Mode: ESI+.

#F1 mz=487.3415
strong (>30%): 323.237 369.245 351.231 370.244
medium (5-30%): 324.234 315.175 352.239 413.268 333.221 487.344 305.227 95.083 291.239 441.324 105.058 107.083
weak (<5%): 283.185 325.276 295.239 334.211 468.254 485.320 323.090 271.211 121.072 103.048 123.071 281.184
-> Unknown. RT 26.1 min.

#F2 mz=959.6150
strong (>30%): 480.307 481.309
medium (5-30%): 339.289 [C21H39O3+] 340.289 482.314 341.293
weak (<5%): 462.297 483.309 463.292 308.302 530.463 530.299 480.009 494.457 419.253 481.725
-> The ion is C46H93N2O14P2+. Class: Glycerophospholipids. Confidence 0.97. RT 22.9 min.

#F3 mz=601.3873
strong (>30%): 412.284 [C26H38NO3+] 430.294 [C26H40NO4+]
medium (5-30%): 413.286 448.305 [C26H42NO5+] 337.252 [C24H33O+] 414.292 548.338 [C34H46NO5+ loss of 2 H2O + NH3] 431.298 449.306 319.243 [C24H31+]
weak (<5%): 566.344 [C34H48NO6+ loss of H2O + NH3] 549.339 584.358 338.260 415.309 567.338 585.359 105.066 432.296 107.084 320.240 293.225 109.098 121.096 550.340 295.231 412.089 119.083
-> Ion C34H53N2O7+, likely [M+NH4]+ of C34H49NO7; structure open. Confidence 0.97. RT 20.9 min.
Candidates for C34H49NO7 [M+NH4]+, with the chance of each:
  9% CC(CCC(=O)NCC(=O)O)C1CCC2C3C(O)CC4CC(OC(=O)Cc5ccccc5)CCC4(C)C3CC(O)C12C (in silico)
  5% CC(CCC(=O)NCC(=O)O)C1CCC2C3C(O)CC4CC(O)CCC4(C)C3CC(OC(=O)Cc3ccccc3)C12C (in silico)
  86% other

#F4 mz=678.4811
strong (>30%): 678.479 [C35H68NO11+ (precursor)] 661.452 [C35H65O11+ loss of NH3]
medium (5-30%): 662.456 291.230 535.311 [C26H47O11+] 663.459
weak (<5%): 335.259 [C21H35O3+] 121.064 [C8H9O+] 133.083 536.314 309.194 353.217 [C16H33O8+] 317.245 [C21H33O2+] 292.234 379.277 617.436 336.256 119.084 91.048 135.082 573.407 299.188 447.253 107.071 147.082 265.161 279.160 397.248
-> Ion C35H68NO11+, likely [M+NH4]+ of C35H64O11; structure open. Confidence 0.93. RT 25.3 min.
Candidates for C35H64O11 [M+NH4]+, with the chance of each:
  49% CCCCCCCCCc1ccc(OCCOCCOCCOCCOCCOCCOCCOCCOCCOCCO)cc1
  4% CC(C)CCCCCCc1ccc(OCCOCCOCCOCCOCCOCCOCCOCCOCCOCCO)cc1
  4% CCCCCCCCCc1ccccc1OCCOCCOCCOCCOCCOCCOCCOCCOCCOCCO
  4% CC(C)C(C)CC(C)(C)c1ccc(OCCOCCOCCOCCOCCOCCOCCOCCOCCOCCO)cc1
  4% CCCCCCC(C)(C)c1ccc(OCCOCCOCCOCCOCCOCCOCCOCCOCCOCCO)cc1
  35% other

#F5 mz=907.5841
strong (>30%): 455.293 454.291 456.296 313.272 [C19H37O3+]
medium (5-30%): 314.274 457.300 315.279 436.273 [C21H44NO4P2+] 437.286
weak (<5%): 282.274 438.291 455.099 316.277 283.289 456.050 482.434
-> The ion is C42H89N2O14P2+. Confidence 1.00. RT 22.1 min.

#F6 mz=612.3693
strong (>30%): 471.346 455.351 472.348
medium (5-30%): 283.261 473.353 610.398 337.245 91.047 561.367 456.358 [C26H51NO3P+] 255.230 [C16H31O2+]
weak (<5%): 415.266 415.339 [C31H43+] 609.386 284.264 355.254 474.365 597.448 355.070 109.100 433.345 319.245 562.386 293.227 105.066 397.326 381.311 322.324
-> phosphatidylethanolamine; PE 27:5; C32H54NO8P; [M+H]+. RT 29.2 min.

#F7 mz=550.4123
strong (>30%): 514.388 [C32H52NO4+ loss of 2 H2O] 515.386
medium (5-30%): 339.267 532.391 396.286 [C23H40O5+•] 516.391 321.258 414.301 340.273 533.396 397.292
weak (<5%): 105.071 [C8H9+] 355.267 548.353 366.277 368.291 131.077 415.292 338.281 531.240 364.242 398.258 119.090 322.242 326.219 333.134 377.155 513.319
-> Ion C32H56NO6+, likely [M+H]+ of C32H55NO6; structure open. Confidence 0.96. RT 23.0 min.

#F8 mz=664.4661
strong (>30%): 664.462 [C34H66NO11+ (precursor)] 647.436 [C34H63O11+ loss of NH3]
medium (5-30%): 648.440 535.310 [C26H47O11+] 277.215 [C18H29O2+]
weak (<5%): 321.245 [C20H33O3+] 649.441 121.061 133.083 353.215 309.190 [C14H29O7+] 603.413 322.243 559.383 536.315 365.263 303.227 107.079 297.170 447.263 278.222 453.319 299.185 119.067 409.291 131.068 118.071 265.154
-> Ion C34H66NO11+, likely [M+NH4]+ of C34H62O11; structure open. Class: Benzene and substituted derivatives. Confidence 0.97. RT 23.6 min.
Candidates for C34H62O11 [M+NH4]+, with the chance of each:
  48% Oxtoxynol-10, CC(C)(C)CC(C)(C)c1ccc(OCCOCCOCCOCCOCCOCCOCCOCCOCCOCCO)cc1
  7% CCCCCC(C)(C)c1ccc(OCCOCCOCCOCCOCCOCCOCCOCCOCCOCCO)cc1
  4% CCCCCCCCc1ccc(OCCOCCOCCOCCOCCOCCOCCOCCOCCOCCO)cc1
  4% CCCCCCCCc1ccccc1OCCOCCOCCOCCOCCOCCOCCOCCOCCOCCO
  37% other

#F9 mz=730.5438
strong (>30%): 730.543 [C40H77NO8P+ (precursor)]
medium (5-30%): 713.513 [C40H74O8P+ loss of NH3] 633.444 255.234 [C16H31O2+] 728.425 589.518 [C38H69O4+] 481.389 [C29H53O5+] 714.535 591.532 521.396 [C28H58O6P+] 273.253 423.297 727.444
weak (<5%): 522.415 [C31H56NO5+] 594.342 544.397 [C26H59NO8P+] 710.415 387.293 483.350 [C27H50NO4P+•] 649.448 357.132 592.413 358.275 [C23H36NO2+] 407.264 289.171 715.526 367.227 695.213
-> phosphatidylethanolamine; PE 35:2; C40H76NO8P; [M+H]+. RT 28.2 min.

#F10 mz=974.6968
strong (>30%): 371.256 [C24H35O3+] 479.334 480.343 [C28H48O6+•] 372.261 353.248 [C24H33O2+] 443.315 [C28H43O4+] 354.253 [C24H34O2+•] 444.317
medium (5-30%): 497.358 335.239 [C24H31O+] 958.675 [C56H94O12+•] 481.347 496.361 461.323 373.260 959.668 [C55H93NO12+•] 462.321 [C27H44NO5+] 542.341 336.238 [C16H34NO6+] 501.327 [C23H49O11+] 957.661 [C56H93O12+ loss of NH3] 355.263 [C24H35O2+]
weak (<5%): 500.455 482.430 301.218 [C20H29O2+] 482.362 [C31H48NO3+] 445.330 [C28H45O4+] 498.371
-> Ion C56H96NO12+, likely [2M+NH4]+ of C28H46O6; structure open. This ion alone may not settle the call. Confidence 0.90. RT 21.9 min.

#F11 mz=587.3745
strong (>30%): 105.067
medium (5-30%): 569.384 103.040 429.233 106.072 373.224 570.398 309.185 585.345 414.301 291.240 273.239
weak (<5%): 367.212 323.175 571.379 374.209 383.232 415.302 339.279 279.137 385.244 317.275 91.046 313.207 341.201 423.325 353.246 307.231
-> No confident match or formula. RT 23.4 min.

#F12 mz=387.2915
strong (>30%): 355.263 [C24H35O2+ loss of CH4O] 337.251 [C24H33O+ loss of CH6O2] 369.278 [C25H37O2+ loss of H2O] 356.270 [C24H36O2+•] 368.391 370.284 [C25H38O2+•] 338.250
medium (5-30%): 369.388 319.228 [C20H31O3+ loss of C5H8] 385.310 201.987 358.255 117.097 105.068 371.263 369.134 295.269 119.082 353.303 317.108 370.390 325.360 321.157 120.046 134.107 107.085 [C8H11+] 269.165 311.275 [C23H35+ loss of C2H4O3]
-> The ion is C25H39O3+. Class: Steroids and steroid derivatives. Confidence 0.97. RT 25.8 min.

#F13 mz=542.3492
strong (>30%): 371.256 [C24H35O3+] 353.247 [C24H33O2+]
medium (5-30%): 372.261 354.248 335.232 507.308 [C32H43O5+ loss of H2O + NH3] 489.301 [C32H41O4+ loss of 2 H2O + NH3] 389.265 542.345 [C32H48NO6+ (precursor)]
weak (<5%): 336.235 373.268 355.261 490.304 508.315 107.082 390.271 317.223 119.083 121.097 91.048 357.279 279.080 525.275 109.094 105.070 133.099 524.483 471.285
-> Ion C32H48NO6+, likely [M+NH4]+ of C32H44O6; structure open. Class: Steroids and steroid derivatives. Confidence 0.95. RT 21.9 min.

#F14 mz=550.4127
strong (>30%): 514.388 [C32H52NO4+ loss of 2 H2O] 515.391
medium (5-30%): 339.272 396.289 532.397 [C32H54NO5+ loss of H2O] 321.255 516.394 340.275
weak (<5%): 107.082 533.399 105.066 119.085 397.295 109.099 297.225 133.102 322.260 95.081 121.097 414.295 368.293
-> Ion C32H56NO6+, likely [M+H]+ of C32H55NO6; structure open. Class: Steroids and steroid derivatives. Confidence 0.99. RT 23.6 min.

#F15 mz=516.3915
strong (>30%): 359.204 [C18H31O7+] 499.366 [C28H51O7+ loss of NH3]
medium (5-30%): 305.249 291.236 500.355 [C27H50NO7+ loss of CH4] 360.213 355.214 306.254 315.182 [C16H27O6+] 335.252 261.218 433.169 481.343 328.191 292.226 271.151 498.448
weak (<5%): 133.085 349.270 317.252 356.217 269.173 277.205 121.060 373.225 514.456 279.174 449.191
-> Ion C28H54NO7+, likely [M+NH4]+ of C28H50O7; structure open. Confidence 0.94. RT 26.7 min.
Candidates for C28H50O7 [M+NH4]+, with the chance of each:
  19% CCCCCCCCCCc1ccc(OCCOCCOCCOCCOCCOCCO)cc1
  81% other

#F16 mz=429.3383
strong (>30%): 411.324 [C28H43O2+ loss of H2O]
medium (5-30%): 412.336 [C28H44O2+•] 337.258 319.245 427.259 95.079 293.211 [C18H29O3+] 105.067 355.272 356.270 107.093 295.203 355.371 373.282 374.270
weak (<5%): 320.258 393.318 [C28H41O+ loss of 2 H2O] 313.196 133.088 339.260 278.208 291.193 327.207 427.462 117.072 143.081 357.289 383.251
-> The ion is C28H45O3+. Confidence 0.98. RT 25.5 min.

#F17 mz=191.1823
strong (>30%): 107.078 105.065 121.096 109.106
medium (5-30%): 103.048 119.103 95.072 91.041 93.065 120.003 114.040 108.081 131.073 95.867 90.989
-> No annotation. RT 19.8 min.

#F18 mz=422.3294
strong (>30%): 387.289 [C25H39O3+ loss of H2O + NH3] 355.262 [C24H35O2+ loss of CH9NO2] 369.278 [C25H37O2+ loss of 2 H2O + NH3] 337.253 [C24H33O+ loss of CH11NO3]
medium (5-30%): 388.290 420.275 356.265 370.275 [C24H36NO2+ loss of CH8O2] 338.250 [C23H32NO+ loss of C2H12O3] 107.081 119.088
weak (<5%): 319.252 419.273 133.100 91.047 106.063 105.067 95.081 371.273 278.215 296.228 131.082 290.222 357.263 121.095 295.224 317.240 277.215
-> Ion C25H44NO4+, likely [M+NH4]+ of C25H40O4; structure open. Class: Steroids and steroid derivatives. Confidence 0.96. RT 25.8 min.
Candidates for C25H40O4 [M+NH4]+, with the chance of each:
  24% COC(=O)CCC(C)C1CCC2C3CCC4CC(=O)CCC4(C)C3CC(O)C12C
  9% 7b-Hydroxy-3-oxo-5b-cholan-24-oate, COC(=O)CCC(C)C1CCC2C3C(O)CC4CC(=O)CCC4(C)C3CCC12C
  8% COC(=O)CCC(C)C1CCC2C3CCC4CC(O)CCC4(C)C3C3OC3C12C
  6% COC(=O)CCC(C)C1CCC2C3CCC4CC(O)CCC4(C)C34OC4CC12C
  53% other

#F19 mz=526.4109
strong (>30%): 455.351 [C30H47O3+ loss of H9NO3] 473.362 [C30H49O4+ loss of 2 H2O + NH3] 456.355 337.252
medium (5-30%): 474.365 319.242 338.256 457.357 105.067 355.263
weak (<5%): 119.081 475.366 107.083 133.099 145.100 157.103 491.371 399.289 95.079 131.083 295.211 143.084 109.095 320.247 121.096 381.278 159.118 147.115
-> Ion C30H56NO6+, likely [M+NH4]+ of C30H52O6; structure open. Class: Steroids and steroid derivatives. Confidence 0.95. RT 25.0 min.
Candidates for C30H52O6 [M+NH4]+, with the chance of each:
  30% CCCCOCCOC(=O)CCC(C)C1CCC2C3C(O)CC4CC(O)CCC4(C)C3CC(O)C12C
  9% CC(CCC(=O)O)C1CCC2C3C(O)CC4CC(O)CC(C(C)OC(C)(C)C)C4(C)C3CC(O)C12C
  5% CCCCOC(C)OC(=O)CCC(C)C1CCC2C3C(O)CC4CC(O)CCC4(C)C3CC(O)C12C
  56% other

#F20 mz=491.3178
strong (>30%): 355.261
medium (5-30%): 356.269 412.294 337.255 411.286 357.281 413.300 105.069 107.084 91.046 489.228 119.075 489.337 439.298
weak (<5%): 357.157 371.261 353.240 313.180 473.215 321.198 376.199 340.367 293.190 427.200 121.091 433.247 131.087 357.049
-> Unassigned. RT 22.6 min.

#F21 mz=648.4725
strong (>30%): 648.466 [C34H66NO10+ (precursor)] 631.438 [C34H63O10+ loss of NH3]
medium (5-30%): 632.442 305.245 491.283 [C24H43O10+] 121.062 349.273 [C22H37O3+] 613.426 633.445
weak (<5%): 291.232 [C19H31O2+] 628.527 335.258 [C21H35O3+] 133.082 261.224 306.253 492.289 119.078 587.417 309.190 629.534 487.282 131.069 353.219 331.271 614.428 297.173 279.157 105.063
-> The ion is C34H66NO10+. Confidence 0.93. RT 26.6 min.

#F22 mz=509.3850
strong (>30%): 455.351 [C30H47O3+ loss of 3 H2O] 337.252
medium (5-30%): 456.353 319.240 473.361 [C30H49O4+ loss of 2 H2O] 338.257 105.068 119.082 457.357 474.365 355.262
weak (<5%): 107.083 320.247 295.213 [C14H31O6+] 381.280 133.100 131.081 145.102 109.098 399.290 143.085 95.078 309.258 123.078 91.048 117.067 339.255 121.097
-> Ion C30H53O6+, likely [M+H]+ of C30H52O6; structure open. Class: Steroids and steroid derivatives. Confidence 0.95. RT 25.0 min.
Candidates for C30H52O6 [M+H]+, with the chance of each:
  18% CCCCOCCOC(=O)CCC(C)C1CCC2C3C(O)CC4CC(O)CCC4(C)C3CC(O)C12C
  3% CC(CCC(=O)O)C1CCC2C3C(O)CC4CC(O)CC(C(C)OC(C)(C)C)C4(C)C3CC(O)C12C
  79% other

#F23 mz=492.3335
strong (>30%): 414.301 [C26H40NO3+ loss of C2H6O3]
medium (5-30%): 415.303 339.270 [C24H35O+] 321.251
weak (<5%): 105.067 340.273 416.302 107.083 109.097 304.187 119.081 474.314 91.047 95.077 322.258 121.096 332.216 369.237 278.175 145.103 306.211
-> Ion C28H46NO6+, likely [M+H]+ of C28H45NO6; structure open. Class: Steroids and steroid derivatives. Confidence 0.99. RT 20.8 min.
Candidates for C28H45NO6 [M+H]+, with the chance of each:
  9% CC(=O)OC1CCC2(C)C(CCC3C2CC(O)C2(C)C(C(C)CCC(=O)NCC(=O)O)CCC32)C1 (in silico)
  3% CC(=O)OC1CCC2(C)C(C1)CC(O)C1C2CCC2(C)C(C(C)CCC(=O)NCC(=O)O)CCC12 (in silico)
  88% other

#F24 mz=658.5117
strong (>30%): 658.509 [C33H72NO11+ (precursor)] 641.481 [C33H69O11+ loss of NH3]
medium (5-30%): 642.484 459.279 [C20H43O11+] 315.292 309.190 [C14H29O7+]
weak (<5%): 271.272 643.487 397.248 597.438 316.287 [C18H38NO3+] 656.486 327.209 460.270 353.225 655.459 377.321 133.085 371.228 553.407 465.362 509.414 109.111 415.250 345.300 101.057 491.390 359.318
-> The ion is C33H72NO11+. Class: Organooxygen compounds. Confidence 0.97. RT 28.6 min.

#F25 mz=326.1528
strong (>30%): 280.144 [C17H18N3O+ loss of CH2O2] 326.149 [C18H20N3O3+ (precursor)]
medium (5-30%): 281.144 167.063 140.048
weak (<5%): 282.148 185.072 262.133
-> Ion C18H20N3O3+, likely [M+H]+ of C18H19N3O3; structure open. Confidence 1.00. RT 20.0 min.
Candidates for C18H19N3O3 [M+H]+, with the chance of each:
  9% CC(C)CC(NC(=O)c1cc2c(cn1)[nH]c1ccccc12)C(=O)O
  5% CCC(C)C(NC(=O)c1cc2c(cn1)[nH]c1ccccc12)C(=O)O
  86% other

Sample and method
Sample origin: Bacillus velezensis
Acquired on: micrOTOF-Q II
Study design: Marine bacterial isolates were grown in A1 liquid medium and extracted with ethyl acetate for molecular networking. The runs cover different isolates plus a medium control.
Preparation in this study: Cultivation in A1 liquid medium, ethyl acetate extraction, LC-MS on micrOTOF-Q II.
Run details: extract: ethyl acetate; material: culture extract; medium: A1 liquid medium
Dataset: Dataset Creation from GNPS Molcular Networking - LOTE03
